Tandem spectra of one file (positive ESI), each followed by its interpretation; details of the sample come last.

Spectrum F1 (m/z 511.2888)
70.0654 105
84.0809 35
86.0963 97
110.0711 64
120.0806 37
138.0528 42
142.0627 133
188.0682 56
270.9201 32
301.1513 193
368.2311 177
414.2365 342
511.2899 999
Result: Ion C26H40N4NaO5+, likely [M+Na]+ of C26H40N4O5; structure open. Class: Polypeptides. Estimated probability 0.97. Elutes at 3.5 min.
Fragment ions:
70.0654: C4H8N+
84.0809: C5H10N+
86.0963: C5H12N+
110.0711: C5H8N3+
120.0806: C8H10N+
138.0528: C5H9NNaO2+
142.0627: C8H9NNa+
188.0682: C9H11NNaO2+
511.2899: C26H40N4NaO5+ (precursor)

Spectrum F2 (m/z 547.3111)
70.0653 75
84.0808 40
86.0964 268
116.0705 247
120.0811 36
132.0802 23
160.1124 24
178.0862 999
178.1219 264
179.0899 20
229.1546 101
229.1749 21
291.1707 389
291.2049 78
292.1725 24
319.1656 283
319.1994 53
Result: Ion C28H43N4O7+, likely [M+H]+ of C28H42N4O7; structure open. Estimated probability 0.94. Elutes at 3.6 min.
Fragment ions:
70.0653: C4H8N+
84.0808: C5H10N+
86.0964: C5H12N+
116.0705: C5H10NO2+
178.0862: C10H12NO2+
178.1219: C11H16NO+
229.1546: C11H21N2O3+
291.1707: C16H23N2O3+
319.1656: C17H23N2O4+

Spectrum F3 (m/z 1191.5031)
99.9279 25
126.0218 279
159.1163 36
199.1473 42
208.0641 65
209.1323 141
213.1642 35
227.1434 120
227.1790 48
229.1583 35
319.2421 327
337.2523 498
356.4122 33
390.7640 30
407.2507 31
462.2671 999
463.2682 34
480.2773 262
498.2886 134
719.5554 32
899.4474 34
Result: No confident match or formula. Elutes at 3.6 min.

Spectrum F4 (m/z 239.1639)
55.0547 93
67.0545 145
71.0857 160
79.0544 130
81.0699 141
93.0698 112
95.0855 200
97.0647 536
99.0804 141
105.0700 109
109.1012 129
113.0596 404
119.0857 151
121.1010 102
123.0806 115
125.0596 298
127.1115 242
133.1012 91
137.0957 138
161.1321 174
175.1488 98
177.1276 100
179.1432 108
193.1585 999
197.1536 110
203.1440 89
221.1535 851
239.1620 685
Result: Unassigned. Elutes at 3.7 min.

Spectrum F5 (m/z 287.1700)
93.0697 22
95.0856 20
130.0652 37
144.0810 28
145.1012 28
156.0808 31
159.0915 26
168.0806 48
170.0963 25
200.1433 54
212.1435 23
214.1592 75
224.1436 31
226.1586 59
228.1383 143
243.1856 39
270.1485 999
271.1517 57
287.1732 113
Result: Unassigned. Elutes at 3.9 min.

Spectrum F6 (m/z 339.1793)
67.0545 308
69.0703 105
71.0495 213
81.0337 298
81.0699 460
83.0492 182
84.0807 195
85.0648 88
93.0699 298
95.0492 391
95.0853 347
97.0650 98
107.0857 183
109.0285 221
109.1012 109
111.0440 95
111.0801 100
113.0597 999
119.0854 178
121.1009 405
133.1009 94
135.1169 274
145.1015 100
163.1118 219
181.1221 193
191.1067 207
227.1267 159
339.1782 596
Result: The ion is best explained as C18H27O6+. Elutes at 3.9 min.
Fragment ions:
67.0545: C5H7+
69.0703: C5H9+
71.0495: C4H7O+
81.0337: C5H5O+
81.0699: C6H9+
83.0492: C5H7O+
85.0648: C5H9O+
93.0699: C7H9+
95.0492: C6H7O+
95.0853: C7H11+
97.0650: C6H9O+
107.0857: C8H11+
109.0285: C6H5O2+
109.1012: C8H13+
111.0440: C6H7O2+
111.0801: C7H11O+
113.0597: C6H9O2+
119.0854: C9H11+
121.1009: C9H13+
133.1009: C10H13+
135.1169: C10H15+
145.1015: C11H13+
163.1118: C11H15O+
181.1221: C11H17O2+
191.1067: C12H15O2+
227.1267: C12H19O4+
339.1782: C18H27O6+ (precursor)

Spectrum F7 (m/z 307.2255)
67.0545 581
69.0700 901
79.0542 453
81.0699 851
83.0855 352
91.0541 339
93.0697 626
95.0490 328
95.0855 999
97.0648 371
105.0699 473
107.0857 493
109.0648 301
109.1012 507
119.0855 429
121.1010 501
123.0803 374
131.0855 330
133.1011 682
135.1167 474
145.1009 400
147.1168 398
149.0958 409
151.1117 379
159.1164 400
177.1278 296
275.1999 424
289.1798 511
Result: Unknown. Elutes at 4.0 min.

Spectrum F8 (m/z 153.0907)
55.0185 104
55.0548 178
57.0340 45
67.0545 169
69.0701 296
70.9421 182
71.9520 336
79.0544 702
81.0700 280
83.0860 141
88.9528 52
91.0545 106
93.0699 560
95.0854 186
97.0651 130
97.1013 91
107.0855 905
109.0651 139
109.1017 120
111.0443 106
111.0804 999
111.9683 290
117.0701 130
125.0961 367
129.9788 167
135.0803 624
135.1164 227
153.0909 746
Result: Composition C9H13O2+; not identified further. Estimated probability 1.00. Elutes at 4.1 min.
Fragment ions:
55.0185: C3H3O+ loss of C6H10O
55.0548: C4H7+ loss of C5H6O2
57.0340: C3H5O+ loss of C6H8O
67.0545: C5H7+ loss of C4H6O2
69.0701: C5H9+ loss of C4H4O2
79.0544: C6H7+ loss of C3H6O2
81.0700: C6H9+ loss of C3H4O2
83.0860: C6H11+ loss of C3H2O2
91.0545: C7H7+ loss of C2H6O2
93.0699: C7H9+ loss of C2H4O2
95.0854: C7H11+ loss of C2H2O2
97.0651: C6H9O+ loss of C3H4O
97.1013: C7H13+ loss of C2O2
107.0855: C8H11+ loss of CH2O2
109.0651: C7H9O+ loss of C2H4O
109.1017: C8H13+ loss of CO2
111.0443: C6H7O2+ loss of C3H6
111.0804: C7H11O+ loss of C2H2O
117.0701: C9H9+ loss of 2 H2O
125.0961: C8H13O+ loss of CO
135.0803: C9H11O+ loss of H2O
153.0909: C9H13O2+ (precursor)

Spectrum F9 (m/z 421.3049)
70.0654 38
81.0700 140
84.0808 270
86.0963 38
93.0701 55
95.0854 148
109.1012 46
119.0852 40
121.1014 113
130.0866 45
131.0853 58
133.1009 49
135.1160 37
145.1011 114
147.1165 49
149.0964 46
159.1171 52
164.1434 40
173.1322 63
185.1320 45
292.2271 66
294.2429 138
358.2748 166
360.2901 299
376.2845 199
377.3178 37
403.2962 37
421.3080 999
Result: Tentative composition C24H41N2O4+. Estimated probability 0.78. Elutes at 4.2 min.
Fragment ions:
70.0654: C4H8N+
81.0700: C6H9+
84.0808: C5H10N+
86.0963: C5H12N+
93.0701: C7H9+
95.0854: C7H11+
109.1012: C8H13+
119.0852: C9H11+
121.1014: C9H13+
130.0866: C6H12NO2+
131.0853: C10H11+
133.1009: C10H13+
135.1160: C10H15+
145.1011: C11H13+
147.1165: C11H15+
149.0964: C10H13O+
159.1171: C12H15+
164.1434: C11H18N+
173.1322: C13H17+
185.1320: C14H17+
292.2271: C18H30NO2+
294.2429: C18H32NO2+
358.2748: C23H36NO2+ loss of CH5NO2
360.2901: C23H38NO2+ loss of CH3NO2
376.2845: C23H38NO3+ loss of CH3NO
403.2962: C24H39N2O3+ loss of H2O
421.3080: C24H41N2O4+ (precursor)

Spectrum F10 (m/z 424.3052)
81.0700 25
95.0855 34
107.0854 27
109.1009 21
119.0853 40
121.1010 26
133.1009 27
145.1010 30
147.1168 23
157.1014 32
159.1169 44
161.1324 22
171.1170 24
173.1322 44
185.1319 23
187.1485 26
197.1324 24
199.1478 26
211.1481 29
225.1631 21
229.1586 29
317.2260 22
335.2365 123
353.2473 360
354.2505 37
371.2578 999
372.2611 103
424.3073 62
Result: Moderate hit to 3-Dehydrocholic acid, C(CC(C)C1CCC2C3C(O)CC4CC(=O)CCC4(C)C3CC(O)C12C)C(=O)O; C24H38O5 as [M+NH4]+. The formula is firmer than the structure. Compound class: Lipids and lipid-like molecules / Steroids and steroid derivatives. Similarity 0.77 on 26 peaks. Elutes at 4.2 min.
Fragment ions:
81.0700: C6H9+
95.0855: C7H11+
107.0854: C8H11+
119.0853: C9H11+
121.1010: C9H13+
133.1009: C10H13+
145.1010: C11H13+
147.1168: C11H15+
157.1014: C12H13+
159.1169: C12H15+
171.1170: C13H15+
173.1322: C13H17+
185.1319: C14H17+
197.1324: C15H17+
199.1478: C15H19+
211.1481: C16H19+
335.2365: C24H31O+ loss of H11NO4
353.2473: C24H33O2+ loss of H9NO3
371.2578: C24H35O3+ loss of 2 H2O + NH3
424.3073: C24H42NO5+ (precursor)

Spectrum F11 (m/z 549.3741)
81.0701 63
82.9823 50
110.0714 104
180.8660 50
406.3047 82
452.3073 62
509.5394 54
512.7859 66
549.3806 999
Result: Unassigned. Elutes at 4.2 min.

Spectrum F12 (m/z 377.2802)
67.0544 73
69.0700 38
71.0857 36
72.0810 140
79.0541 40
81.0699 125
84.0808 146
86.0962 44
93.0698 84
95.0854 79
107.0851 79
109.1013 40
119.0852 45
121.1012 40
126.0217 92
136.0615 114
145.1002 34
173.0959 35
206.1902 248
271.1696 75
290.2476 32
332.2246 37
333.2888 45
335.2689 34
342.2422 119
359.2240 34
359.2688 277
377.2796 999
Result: Tentative composition C22H37N2O3+. Estimated probability 0.72. Elutes at 4.3 min.
Fragment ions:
67.0544: C5H7+
69.0700: C5H9+
71.0857: C5H11+
72.0810: C4H10N+
79.0541: C6H7+
81.0699: C6H9+
84.0808: C5H10N+
86.0962: C5H12N+
93.0698: C7H9+
95.0854: C7H11+
107.0851: C8H11+
109.1013: C8H13+
119.0852: C9H11+
121.1012: C9H13+
145.1002: C11H13+
173.0959: C12H13O+
206.1902: C14H24N+
290.2476: C19H32NO+ loss of C3H5NO2
333.2888: C21H37N2O+ loss of CO2
335.2689: C20H35N2O2+ loss of C2H2O
342.2422: C22H32NO2+ loss of H2O + NH3
359.2688: C22H35N2O2+ loss of H2O
377.2796: C22H37N2O3+ (precursor)

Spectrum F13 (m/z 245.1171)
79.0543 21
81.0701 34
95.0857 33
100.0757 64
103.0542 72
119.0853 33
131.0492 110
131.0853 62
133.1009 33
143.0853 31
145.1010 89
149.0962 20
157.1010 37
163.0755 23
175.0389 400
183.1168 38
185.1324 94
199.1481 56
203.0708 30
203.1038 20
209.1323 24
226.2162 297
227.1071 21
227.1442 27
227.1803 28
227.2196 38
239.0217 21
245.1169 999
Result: Composition C15H17O3+; not identified further. Estimated probability 0.98. Elutes at 4.4 min.
Fragment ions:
79.0543: C6H7+
81.0701: C6H9+
95.0857: C7H11+
103.0542: C8H7+
119.0853: C9H11+
131.0492: C9H7O+
131.0853: C10H11+
133.1009: C10H13+
143.0853: C11H11+
145.1010: C11H13+
149.0962: C10H13O+ loss of C5H4O2
157.1010: C12H13+ loss of C3H4O3
163.0755: C10H11O2+ loss of C5H6O
175.0389: C10H7O3+ loss of C5H10
183.1168: C14H15+ loss of CH2O3
203.0708: C12H11O3+ loss of C3H6
227.1071: C15H15O2+ loss of H2O
245.1169: C15H17O3+ (precursor)

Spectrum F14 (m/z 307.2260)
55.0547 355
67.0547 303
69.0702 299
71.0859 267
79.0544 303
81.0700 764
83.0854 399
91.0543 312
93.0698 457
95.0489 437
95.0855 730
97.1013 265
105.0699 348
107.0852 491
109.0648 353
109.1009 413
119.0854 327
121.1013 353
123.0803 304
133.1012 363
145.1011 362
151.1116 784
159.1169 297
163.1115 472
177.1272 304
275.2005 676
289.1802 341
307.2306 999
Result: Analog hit: FA 18:3;O2 | [M+H-H2O]+ | delta +14.0157 | +CH2. Ion formula C19H31O3+. Probably one more CH2 (methylated form or homolog); the site is not known. The scaffold is a hypothesis. Elutes at 4.5 min.
Fragment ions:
55.0547: C4H7+
67.0547: C5H7+
69.0702: C5H9+
79.0544: C6H7+
81.0700: C6H9+
83.0854: C6H11+
91.0543: C7H7+
93.0698: C7H9+
95.0489: C6H7O+
95.0855: C7H11+
97.1013: C7H13+
105.0699: C8H9+
107.0852: C8H11+
109.0648: C7H9O+
109.1009: C8H13+
119.0854: C9H11+
121.1013: C9H13+
123.0803: C8H11O+
133.1012: C10H13+
145.1011: C11H13+
151.1116: C10H15O+
159.1169: C12H15+
163.1115: C11H15O+
177.1272: C12H17O+
275.2005: C18H27O2+ loss of CH4O

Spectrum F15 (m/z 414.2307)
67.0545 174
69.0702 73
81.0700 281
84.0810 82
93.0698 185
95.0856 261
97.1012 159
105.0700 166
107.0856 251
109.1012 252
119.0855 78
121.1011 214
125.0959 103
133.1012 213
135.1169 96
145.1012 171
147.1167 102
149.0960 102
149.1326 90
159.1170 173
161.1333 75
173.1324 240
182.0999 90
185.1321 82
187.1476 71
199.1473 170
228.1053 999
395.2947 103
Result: Formula only (level 4): C21H35NO5S, [M+H]+. Elutes at 4.6 min.
Fragment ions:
67.0545: C5H7+
69.0702: C5H9+
81.0700: C6H9+
84.0810: C5H10N+
93.0698: C7H9+
95.0856: C7H11+
97.1012: C7H13+
105.0700: C8H9+
107.0856: C8H11+
109.1012: C8H13+
119.0855: C9H11+
121.1011: C9H13+
125.0959: C8H13O+
133.1012: C10H13+
135.1169: C10H15+
145.1012: C11H13+
147.1167: C11H15+
149.0960: C10H13O+
149.1326: C11H17+
159.1170: C12H15+
161.1333: C12H17+
173.1324: C13H17+
182.0999: C10H16NS+
185.1321: C14H17+
187.1476: C14H19+
199.1473: C15H19+
228.1053: C11H18NO2S+

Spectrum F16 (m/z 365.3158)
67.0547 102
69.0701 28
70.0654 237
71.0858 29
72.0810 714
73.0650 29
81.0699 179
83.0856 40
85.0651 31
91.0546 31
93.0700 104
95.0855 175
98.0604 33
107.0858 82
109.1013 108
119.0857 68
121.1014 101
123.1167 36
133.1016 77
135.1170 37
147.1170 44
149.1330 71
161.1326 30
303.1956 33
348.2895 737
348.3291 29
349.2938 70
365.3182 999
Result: Unassigned. Elutes at 4.6 min.

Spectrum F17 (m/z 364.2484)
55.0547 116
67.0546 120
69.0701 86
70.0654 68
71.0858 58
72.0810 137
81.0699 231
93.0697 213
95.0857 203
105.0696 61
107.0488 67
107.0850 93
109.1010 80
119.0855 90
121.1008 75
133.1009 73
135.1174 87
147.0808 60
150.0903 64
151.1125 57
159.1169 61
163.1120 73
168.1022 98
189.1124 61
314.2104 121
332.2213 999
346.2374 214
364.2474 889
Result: Composition C21H34NO4+; not identified further. Estimated probability 0.98. Elutes at 4.8 min.
Fragment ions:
55.0547: C4H7+
67.0546: C5H7+
69.0701: C5H9+
70.0654: C4H8N+
71.0858: C5H11+
72.0810: C4H10N+
81.0699: C6H9+
93.0697: C7H9+
95.0857: C7H11+
105.0696: C8H9+
107.0488: C7H7O+
107.0850: C8H11+
109.1010: C8H13+
119.0855: C9H11+
121.1008: C9H13+
133.1009: C10H13+
135.1174: C10H15+
147.0808: C10H11O+
150.0903: C9H12NO+
151.1125: C10H15O+
159.1169: C12H15+
163.1120: C11H15O+
168.1022: C9H14NO2+
189.1124: C9H17O4+
314.2104: C20H28NO2+ loss of CH6O2
332.2213: C20H30NO3+ loss of CH4O
346.2374: C21H32NO3+ loss of H2O
364.2474: C21H34NO4+ (precursor)

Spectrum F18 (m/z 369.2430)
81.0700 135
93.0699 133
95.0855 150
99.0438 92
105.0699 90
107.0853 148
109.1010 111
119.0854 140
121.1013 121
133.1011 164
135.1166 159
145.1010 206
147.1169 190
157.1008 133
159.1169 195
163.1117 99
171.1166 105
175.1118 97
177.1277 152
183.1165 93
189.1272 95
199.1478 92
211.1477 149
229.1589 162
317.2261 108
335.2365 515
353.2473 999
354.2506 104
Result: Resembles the [M+H-H2O]+ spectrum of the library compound (CC(CCC(=O)O)C1CCC2C3C(=O)CC4CC(=O)CCC4(C)C3CCC12C, m/z 371.2581); the precursor differs by -H2. Ion formula C24H33O3+. The scaffold is a hypothesis. Elutes at 4.8 min.
Fragment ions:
105.0699: C8H9+
107.0853: C8H11+
109.1010: C8H13+
119.0854: C9H11+
121.1013: C9H13+
133.1011: C10H13+
135.1166: C10H15+
145.1010: C11H13+
147.1169: C11H15+
157.1008: C12H13+
159.1169: C12H15+
163.1117: C11H15O+
171.1166: C13H15+
175.1118: C12H15O+
177.1277: C12H17O+
183.1165: C14H15+
189.1272: C13H17O+
199.1478: C15H19+
211.1477: C16H19+
229.1589: C16H21O+

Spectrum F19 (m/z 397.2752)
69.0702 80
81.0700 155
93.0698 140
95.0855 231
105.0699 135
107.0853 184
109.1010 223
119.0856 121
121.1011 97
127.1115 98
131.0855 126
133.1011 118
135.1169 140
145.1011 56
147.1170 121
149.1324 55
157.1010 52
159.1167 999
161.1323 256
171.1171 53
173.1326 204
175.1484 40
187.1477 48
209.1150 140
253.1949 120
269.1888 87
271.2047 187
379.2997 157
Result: Unknown. Elutes at 4.8 min.

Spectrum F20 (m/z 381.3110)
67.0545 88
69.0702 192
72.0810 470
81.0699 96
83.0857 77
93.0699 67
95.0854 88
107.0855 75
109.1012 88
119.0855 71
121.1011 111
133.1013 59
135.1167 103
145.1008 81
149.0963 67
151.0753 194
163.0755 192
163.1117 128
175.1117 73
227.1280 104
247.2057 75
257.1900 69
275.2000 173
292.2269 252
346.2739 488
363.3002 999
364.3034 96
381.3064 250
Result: Ion C22H41N2O3+, likely [M+H]+ of C22H40N2O3; structure open. Estimated probability 0.92. Elutes at 4.9 min.
Fragment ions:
67.0545: C5H7+
69.0702: C5H9+
72.0810: C4H10N+
81.0699: C6H9+
83.0857: C6H11+
93.0699: C7H9+
95.0854: C7H11+
107.0855: C8H11+
109.1012: C8H13+
119.0855: C9H11+
121.1011: C9H13+
133.1013: C10H13+
135.1167: C10H15+
145.1008: C11H13+
149.0963: C10H13O+
151.0753: C9H11O2+
163.0755: C10H11O2+
163.1117: C11H15O+
175.1117: C12H15O+
247.2057: C17H27O+
292.2269: C18H30NO2+ loss of C4H11NO
346.2739: C22H36NO2+ loss of H2O + NH3
363.3002: C22H39N2O2+ loss of H2O
381.3064: C22H41N2O3+ (precursor)

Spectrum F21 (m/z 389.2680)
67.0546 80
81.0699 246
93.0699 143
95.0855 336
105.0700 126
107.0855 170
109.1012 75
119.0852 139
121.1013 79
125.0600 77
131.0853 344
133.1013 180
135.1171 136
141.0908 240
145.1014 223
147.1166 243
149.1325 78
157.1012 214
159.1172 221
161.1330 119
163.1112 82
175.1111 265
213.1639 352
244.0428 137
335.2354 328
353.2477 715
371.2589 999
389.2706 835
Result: [M+H]+ of C24H36O4; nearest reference CC(CCC(=O)O)C1CCC2C3C(=O)CC4CC(=O)CCC4(C)C3CCC12C, or a close isomer. Ambiguous: CC(CCC(=O)O)C1CCC2C3CC(=O)C4CC(=O)CCC4(C)C3CCC12C fits too. Elutes at 4.9 min.
Fragment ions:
81.0699: C6H9+
93.0699: C7H9+
95.0855: C7H11+
105.0700: C8H9+
107.0855: C8H11+
109.1012: C8H13+
119.0852: C9H11+
121.1013: C9H13+
131.0853: C10H11+
133.1013: C10H13+
135.1171: C10H15+
145.1014: C11H13+
147.1166: C11H15+
157.1012: C12H13+
159.1172: C12H15+
163.1112: C11H15O+
175.1111: C12H15O+
213.1639: C16H21+
353.2477: C24H33O2+ loss of 2 H2O
371.2589: C24H35O3+ loss of H2O
389.2706: C24H37O4+ (precursor)

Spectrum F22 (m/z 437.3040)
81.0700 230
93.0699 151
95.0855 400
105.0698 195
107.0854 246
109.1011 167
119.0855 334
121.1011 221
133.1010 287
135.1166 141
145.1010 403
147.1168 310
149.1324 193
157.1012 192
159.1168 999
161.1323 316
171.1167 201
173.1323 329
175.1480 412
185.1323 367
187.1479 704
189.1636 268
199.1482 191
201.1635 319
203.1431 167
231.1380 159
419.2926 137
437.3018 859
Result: Level 3: related to the [M+H]+ ion of Dysolenticin B, CC(C)=CC1C=C(C2CCC3(C)C4=CCC5C(C)(C)C(=O)CCC5(C)C4CCC23C)C(=O)O1, with -CH2 (-14.0157 Da). Formula C29H40O3, [M+H]+. Treat the relationship as a lead only. Elutes at 4.9 min.
Fragment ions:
93.0699: C7H9+
105.0698: C8H9+
107.0854: C8H11+
119.0855: C9H11+
121.1011: C9H13+
133.1010: C10H13+
135.1166: C10H15+
145.1010: C11H13+
147.1168: C11H15+
149.1324: C11H17+
157.1012: C12H13+
159.1168: C12H15+
161.1323: C12H17+
171.1167: C13H15+
173.1323: C13H17+
175.1480: C13H19+
185.1323: C14H17+
187.1479: C14H19+
189.1636: C14H21+
199.1482: C15H19+
201.1635: C15H21+
203.1431: C14H19O+
419.2926: C29H39O2+ loss of H2O
437.3018: C29H41O3+ (precursor)

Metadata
Species: Mus musculus
MS platform: Q Exactive
Treatment: MV
Latitude and longitude as deposited: 42.06 N, 87.67 W
Sleep: sleep deprivation
Strain: C57BL/6N
Time: post stress
Material: stool
Extract: methanol-water (1:1)
Method: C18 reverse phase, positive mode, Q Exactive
Project: ONR Primary - Stool
Repository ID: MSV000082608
